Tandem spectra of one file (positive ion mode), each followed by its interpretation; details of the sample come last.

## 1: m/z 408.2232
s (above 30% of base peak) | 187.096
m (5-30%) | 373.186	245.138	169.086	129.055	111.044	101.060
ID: Ion C18H34NO9+, likely [M+NH4]+ of C18H30O9; structure open. Observed at 6.8 min.
Ranked candidates for C18H30O9 [M+NH4]+: CC(COC(=O)CCCCC(=O)O)OCC(C)OC(=O)CCCCC(=O)O 19% | CC(COCC(C)OC(=O)CCCCC(=O)O)OC(=O)CCCCC(=O)O (in silico) 8% | other 73%
Assigned peaks: 373.186 C18H29O8+ | 245.138 C12H21O5+ | 187.096 C9H15O4+ | 169.086 C9H13O3+ | 129.055 C6H9O3+ | 111.044 C6H7O2+ | 101.060 C5H9O2+

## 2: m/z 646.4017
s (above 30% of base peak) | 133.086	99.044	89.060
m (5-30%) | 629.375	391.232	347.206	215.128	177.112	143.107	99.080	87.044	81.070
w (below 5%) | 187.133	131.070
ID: Ion C29H60NO14+, likely [M+NH4]+ of C29H56O14; structure open. Observed at 6.8 min.
Ranked candidates for C29H56O14 [M+NH4]+: C#CCOCCOCCOCCOCCOCCOCCOCCOCCOCCOCCOCCOCCOCCO 21% | other 79%
Assigned peaks: 629.375 C29H57O14+ | 347.206 C17H31O7+ | 215.128 C11H19O4+ | 187.133 C10H19O3+ | 177.112 C8H17O4+ | 143.107 C8H15O2+ | 133.086 C6H13O3+ | 131.070 C6H11O3+ | 99.080 C6H11O+ | 99.044 C5H7O2+ | 89.060 C4H9O2+ | 87.044 C4H7O2+ | 81.070 C6H9+

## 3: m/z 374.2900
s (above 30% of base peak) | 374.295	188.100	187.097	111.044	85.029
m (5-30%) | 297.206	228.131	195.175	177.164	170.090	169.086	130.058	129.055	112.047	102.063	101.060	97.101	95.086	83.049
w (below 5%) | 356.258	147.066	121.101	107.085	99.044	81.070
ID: Level 3: CAR 13:0;O | C20H39NO5 | [M+H]+. The places of the oxygens and of any double bond are not determined. Observed at 6.8 min.
Assigned peaks: 374.295 C20H40NO5+ precursor | 297.206 C17H29O4+ | 195.175 C13H23O+ | 187.097 C9H15O4+ | 177.164 C13H21+ | 169.086 C9H13O3+ | 147.066 C6H11O4+ | 129.055 C6H9O3+ | 121.101 C9H13+ | 111.044 C6H7O2+ | 107.085 C8H11+ | 101.060 C5H9O2+ | 99.044 C5H7O2+ | 97.101 C7H13+ | 95.086 C7H11+ | 85.029 C4H5O2+ | 83.049 C5H7O+ | 81.070 C6H9+

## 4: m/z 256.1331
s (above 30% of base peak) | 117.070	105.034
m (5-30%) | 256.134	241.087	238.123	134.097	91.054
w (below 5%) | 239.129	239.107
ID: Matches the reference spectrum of N-Benzoyl-L-phenylalaninol. Formula C16H17NO2, ion [M+H]+, structure O=C(NC(CO)Cc1ccccc1)c1ccccc1. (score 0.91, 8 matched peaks). Observed at 6.8 min.
Assigned peaks: 256.134 C16H18NO2+ precursor | 239.107 C16H15O2+ | 238.123 C16H16NO+ | 134.097 C9H12N+ | 117.070 C9H9+ | 105.034 C7H5O+ benzoyl | 91.054 C7H7+ benzyl/tropylium

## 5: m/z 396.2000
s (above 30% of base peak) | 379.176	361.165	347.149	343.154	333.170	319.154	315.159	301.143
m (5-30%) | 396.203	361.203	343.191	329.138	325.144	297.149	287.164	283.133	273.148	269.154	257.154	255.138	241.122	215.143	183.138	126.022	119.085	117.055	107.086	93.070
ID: Ion C20H30NO7+, likely [M+NH4]+ of C20H26O7; structure open. Observed at 6.8 min.
Assigned peaks: 396.203 C20H30NO7+ precursor | 379.176 C20H27O7+ | 361.165 C20H25O6+ | 347.149 C19H23O6+ | 343.154 C20H23O5+ | 333.170 C19H25O5+ | 329.138 C19H21O5+ | 325.144 C20H21O4+ | 319.154 C18H23O5+ | 315.159 C19H23O4+ | 301.143 C18H21O4+ | 297.149 C19H21O3+ | 287.164 C18H23O3+ | 283.133 C18H19O3+ | 273.148 C17H21O3+ | 269.154 C18H21O2+ | 257.154 C17H21O2+ | 255.138 C17H19O2+ | 215.143 C15H19O+ | 183.138 C11H19O2+ | 119.085 C9H11+ | 117.055 C5H9O3+ | 107.086 C8H11+ | 93.070 C7H9+

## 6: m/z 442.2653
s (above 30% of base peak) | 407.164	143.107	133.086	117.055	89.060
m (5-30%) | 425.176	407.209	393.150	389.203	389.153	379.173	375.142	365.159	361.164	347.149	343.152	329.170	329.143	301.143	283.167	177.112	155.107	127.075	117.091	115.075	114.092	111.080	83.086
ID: The ion is C19H40NO10+. Observed at 6.9 min.
Assigned peaks: 177.112 C8H17O4+ | 155.107 C9H15O2+ | 143.107 C8H15O2+ | 133.086 C6H13O3+ | 127.075 C7H11O2+ | 117.091 C6H13O2+ | 117.055 C5H9O3+ | 115.075 C6H11O2+ | 111.080 C7H11O+ | 89.060 C4H9O2+ | 83.086 C6H11+

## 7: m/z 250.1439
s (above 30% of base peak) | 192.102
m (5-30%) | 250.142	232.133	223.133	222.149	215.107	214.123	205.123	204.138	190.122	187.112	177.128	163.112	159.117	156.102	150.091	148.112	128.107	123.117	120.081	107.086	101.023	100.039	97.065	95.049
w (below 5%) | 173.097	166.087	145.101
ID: The ion is C14H20NO3+. Observed at 6.9 min.
Assigned peaks: 250.142 C14H20NO3+ precursor | 232.133 C14H18NO2+ | 223.133 C13H19O3+ | 222.149 C13H20NO2+ | 215.107 C14H15O2+ | 214.123 C14H16NO+ | 205.123 C13H17O2+ | 204.138 C13H18NO+ | 192.102 C11H14NO2+ | 190.122 C12H16NO+ | 187.112 C13H15O+ | 177.128 C12H17O+ | 173.097 C12H13O+ | 166.087 C9H12NO2+ | 163.112 C11H15O+ | 159.117 C12H15+ | 156.102 C8H14NO2+ | 150.091 C9H12NO+ | 148.112 C10H14N+ | 145.101 C11H13+ | 128.107 C7H14NO+ | 123.117 C9H15+ | 120.081 C8H10N+ | 107.086 C8H11+ | 101.023 C4H5O3+ | 100.039 C4H6NO2+ | 97.065 C6H9O+ | 95.049 C6H7O+

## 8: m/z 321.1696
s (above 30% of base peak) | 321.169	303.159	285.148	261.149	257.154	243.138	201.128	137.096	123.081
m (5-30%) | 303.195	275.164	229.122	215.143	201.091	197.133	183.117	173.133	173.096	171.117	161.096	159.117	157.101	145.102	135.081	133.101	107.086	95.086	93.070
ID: Ion C18H25O5+, likely [M+H]+ of C18H24O5; structure open. Observed at 6.9 min.
Assigned peaks: 321.169 C18H25O5+ precursor | 303.159 C18H23O4+ | 285.148 C18H21O3+ | 275.164 C17H23O3+ | 261.149 C16H21O3+ | 257.154 C17H21O2+ | 243.138 C16H19O2+ | 229.122 C15H17O2+ | 215.143 C15H19O+ | 201.128 C14H17O+ | 201.091 C13H13O2+ | 197.133 C15H17+ | 183.117 C14H15+ | 173.133 C13H17+ | 173.096 C12H13O+ | 171.117 C13H15+ | 161.096 C11H13O+ | 159.117 C12H15+ | 157.101 C12H13+ | 145.102 C11H13+ | 137.096 C9H13O+ | 135.081 C9H11O+ | 133.101 C10H13+ | 123.081 C8H11O+ | 107.086 C8H11+ | 95.086 C7H11+ | 93.070 C7H9+

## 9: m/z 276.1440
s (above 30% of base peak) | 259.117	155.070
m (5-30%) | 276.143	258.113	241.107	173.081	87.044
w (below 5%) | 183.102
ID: The ion is C12H22NO6+. Observed at 6.9 min.
Assigned peaks: 276.143 C12H22NO6+ precursor | 259.117 C12H19O6+ | 241.107 C12H17O5+ | 183.102 C10H15O3+ | 173.081 C8H13O4+ | 155.070 C8H11O3+ | 87.044 C4H7O2+

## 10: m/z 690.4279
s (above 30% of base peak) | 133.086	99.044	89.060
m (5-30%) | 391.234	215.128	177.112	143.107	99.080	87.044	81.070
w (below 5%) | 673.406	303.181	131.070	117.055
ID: Ion C31H64NO15+, likely [M+NH4]+ of C31H60O15; structure open. Class: Organooxygen compounds. Observed at 6.9 min.
Ranked candidates for C31H60O15 [M+NH4]+: C#CCOCCOCCOCCOCCOCCOCCOCCOCCOCCOCCOCCOCCOCCOCCO 19% | C=CC(=O)OCCOCCOCCOCCOCCOCCOCCOCCOCCOCCOCCOCCOCCOCC 6% | other 75%
Assigned peaks: 303.181 C15H27O6+ | 215.128 C11H19O4+ | 177.112 C8H17O4+ | 143.107 C8H15O2+ | 133.086 C6H13O3+ | 131.070 C6H11O3+ | 117.055 C5H9O3+ | 99.080 C6H11O+ | 99.044 C5H7O2+ | 89.060 C4H9O2+ | 87.044 C4H7O2+ | 81.070 C6H9+

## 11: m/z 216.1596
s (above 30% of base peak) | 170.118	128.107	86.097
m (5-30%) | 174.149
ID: Ethyl 3-(N-butylacetamido)propionate, CCCCN(CCC(=O)OCC)C(C)=O; C11H21NO3, [M+H]+. No standard was run. Class: Carboxylic acids and derivatives. Observed at 6.9 min.
Ranked candidates for C11H21NO3 [M+H]+: Ethyl 3-(N-butylacetamido)propionate, CCCCN(CCC(=O)OCC)C(C)=O 96% | other 4%
Assigned peaks: 174.149 C9H20NO2+ | 170.118 C9H16NO2+ | 128.107 C7H14NO+ | 86.097 C5H12N+

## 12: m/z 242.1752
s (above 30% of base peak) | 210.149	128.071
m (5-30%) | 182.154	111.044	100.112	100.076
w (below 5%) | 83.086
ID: Ion C13H24NO3+, likely [M+H]+ of C13H23NO3; structure open. Class: Fatty Acyls. Observed at 7.0 min.
Ranked candidates for C13H23NO3 [M+H]+: 7-(cyclohexylamino)-7-oxoheptanoic acid, O=C(O)CCCCCC(=O)NC1CCCCC1 42% | methyl 6-(cyclohexylamino)-6-oxohexanoate, COC(=O)CCCCC(=O)NC1CCCCC1 5% | other 53%
Assigned peaks: 210.149 C12H20NO2+ | 182.154 C11H20NO+ | 128.071 C6H10NO2+ | 111.044 C6H7O2+ | 100.112 C6H14N+ | 100.076 C5H10NO+ | 83.086 C6H11+

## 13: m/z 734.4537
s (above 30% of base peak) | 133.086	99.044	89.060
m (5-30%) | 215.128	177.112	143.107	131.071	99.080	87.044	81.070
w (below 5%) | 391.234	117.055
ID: Ion C33H68NO16+, likely [M+NH4]+ of C33H64O16; structure open. Observed at 7.0 min.
Assigned peaks: 391.234 C19H35O8+ | 215.128 C11H19O4+ | 177.112 C8H17O4+ | 143.107 C8H15O2+ | 133.086 C6H13O3+ | 131.071 C6H11O3+ | 117.055 C5H9O3+ | 99.080 C6H11O+ | 99.044 C5H7O2+ | 89.060 C4H9O2+ | 87.044 C4H7O2+ | 81.070 C6H9+

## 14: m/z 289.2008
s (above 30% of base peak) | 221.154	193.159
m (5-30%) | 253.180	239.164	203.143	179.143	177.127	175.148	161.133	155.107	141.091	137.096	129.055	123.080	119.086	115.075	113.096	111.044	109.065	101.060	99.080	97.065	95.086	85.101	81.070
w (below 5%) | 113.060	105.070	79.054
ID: Ion C15H29O5+, likely [M+H]+ of C15H28O5; structure open. Observed at 7.0 min.
Assigned peaks: 253.180 C15H25O3+ | 239.164 C14H23O3+ | 221.154 C14H21O2+ | 203.143 C14H19O+ | 193.159 C13H21O+ | 179.143 C12H19O+ | 177.127 C12H17O+ | 175.148 C13H19+ | 161.133 C12H17+ | 155.107 C9H15O2+ | 141.091 C8H13O2+ | 137.096 C9H13O+ | 129.055 C6H9O3+ | 123.080 C8H11O+ | 119.086 C9H11+ | 115.075 C6H11O2+ | 113.096 C7H13O+ | 113.060 C6H9O2+ | 111.044 C6H7O2+ | 109.065 C7H9O+ | 105.070 C8H9+ | 101.060 C5H9O2+ | 99.080 C6H11O+ | 97.065 C6H9O+ | 95.086 C7H11+ | 85.101 C6H13+ | 81.070 C6H9+ | 79.054 C6H7+

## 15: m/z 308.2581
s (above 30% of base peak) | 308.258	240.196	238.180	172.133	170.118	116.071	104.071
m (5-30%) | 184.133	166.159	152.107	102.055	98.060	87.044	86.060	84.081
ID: The ion is C19H34NO2+. Observed at 7.0 min.
Assigned peaks: 308.258 C19H34NO2+ precursor | 240.196 C14H26NO2+ | 238.180 C14H24NO2+ | 184.133 C10H18NO2+ | 172.133 C9H18NO2+ | 170.118 C9H16NO2+ | 166.159 C11H20N+ | 152.107 C9H14NO+ | 116.071 C5H10NO2+ | 104.071 C4H10NO2+ | 102.055 C4H8NO2+ | 98.060 C5H8NO+ | 87.044 C4H7O2+ | 86.060 C4H8NO+ | 84.081 C5H10N+

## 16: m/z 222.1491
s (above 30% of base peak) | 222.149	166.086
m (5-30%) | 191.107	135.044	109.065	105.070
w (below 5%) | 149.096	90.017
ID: The ion is C13H20NO2+. Class: Benzene and substituted derivatives. Observed at 7.1 min.
Assigned peaks: 222.149 C13H20NO2+ precursor | 191.107 C12H15O2+ | 166.086 C9H12NO2+ | 149.096 C10H13O+ | 135.044 C8H7O2+ | 109.065 C7H9O+ | 105.070 C8H9+

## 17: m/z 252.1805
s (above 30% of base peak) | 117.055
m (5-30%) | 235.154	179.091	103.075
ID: The ion is C11H26NO5+. Observed at 7.1 min.
Assigned peaks: 235.154 C11H23O5+ | 179.091 C7H15O5+ | 117.055 C5H9O3+ | 103.075 C5H11O2+

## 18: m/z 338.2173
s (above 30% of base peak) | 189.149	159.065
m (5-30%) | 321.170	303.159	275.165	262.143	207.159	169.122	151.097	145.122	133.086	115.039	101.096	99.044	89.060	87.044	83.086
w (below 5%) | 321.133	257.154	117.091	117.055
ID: Ion C15H32NO7+, likely [M+NH4]+ of C15H28O7; structure open. Observed at 7.1 min.
Ranked candidates for C15H28O7 [M+NH4]+: CCCCOCCOCCOCCOC(=O)CCCC(=O)O (in silico) 7% | CCCCOCCOCCOCCOC(=O)C(C)OC(C)=O (in silico) 4% | other 89%
Assigned peaks: 207.159 C10H23O4+ | 189.149 C10H21O3+ | 169.122 C10H17O2+ | 159.065 C7H11O4+ | 151.097 C6H15O4+ | 145.122 C8H17O2+ | 133.086 C6H13O3+ | 117.091 C6H13O2+ | 117.055 C5H9O3+ | 115.039 C5H7O3+ | 101.096 C6H13O+ | 99.044 C5H7O2+ | 89.060 C4H9O2+ | 87.044 C4H7O2+ | 83.086 C6H11+

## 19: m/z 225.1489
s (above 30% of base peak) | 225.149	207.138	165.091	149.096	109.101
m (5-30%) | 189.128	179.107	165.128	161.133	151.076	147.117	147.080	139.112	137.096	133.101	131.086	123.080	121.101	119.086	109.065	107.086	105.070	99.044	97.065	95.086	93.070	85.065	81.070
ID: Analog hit: 7-methylidene-10-oxo-4-propan-2-ylundec-5-enoic acid | C=C(C=CC(CCC(=O)O)C(C)C)CCC(C)=O | [M+H]+ | delta -28.0313 | -C2H4. (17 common, 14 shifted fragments) Ion C13H21O3+, neutral C13H20O3. The link is tentative. Observed at 7.1 min.
Assigned peaks: 225.149 C13H21O3+ precursor | 207.138 C13H19O2+ | 189.128 C13H17O+ | 179.107 C11H15O2+ | 165.128 C11H17O+ | 165.091 C10H13O2+ | 161.133 C12H17+ | 151.076 C9H11O2+ | 149.096 C10H13O+ | 147.117 C11H15+ | 147.080 C10H11O+ | 139.112 C9H15O+ | 137.096 C9H13O+ | 133.101 C10H13+ | 131.086 C10H11+ | 123.080 C8H11O+ | 121.101 C9H13+ | 119.086 C9H11+ | 109.101 C8H13+ | 109.065 C7H9O+ | 107.086 C8H11+ | 105.070 C8H9+ | 99.044 C5H7O2+ | 97.065 C6H9O+ | 95.086 C7H11+ | 93.070 C7H9+ | 85.065 C5H9O+ | 81.070 C6H9+

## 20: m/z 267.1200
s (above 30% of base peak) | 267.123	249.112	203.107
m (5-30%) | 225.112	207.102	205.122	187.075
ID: Not annotated. Observed at 7.1 min.

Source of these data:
Source given for the study: environmental samples
Mass spectrometer: Q Exactive
Sample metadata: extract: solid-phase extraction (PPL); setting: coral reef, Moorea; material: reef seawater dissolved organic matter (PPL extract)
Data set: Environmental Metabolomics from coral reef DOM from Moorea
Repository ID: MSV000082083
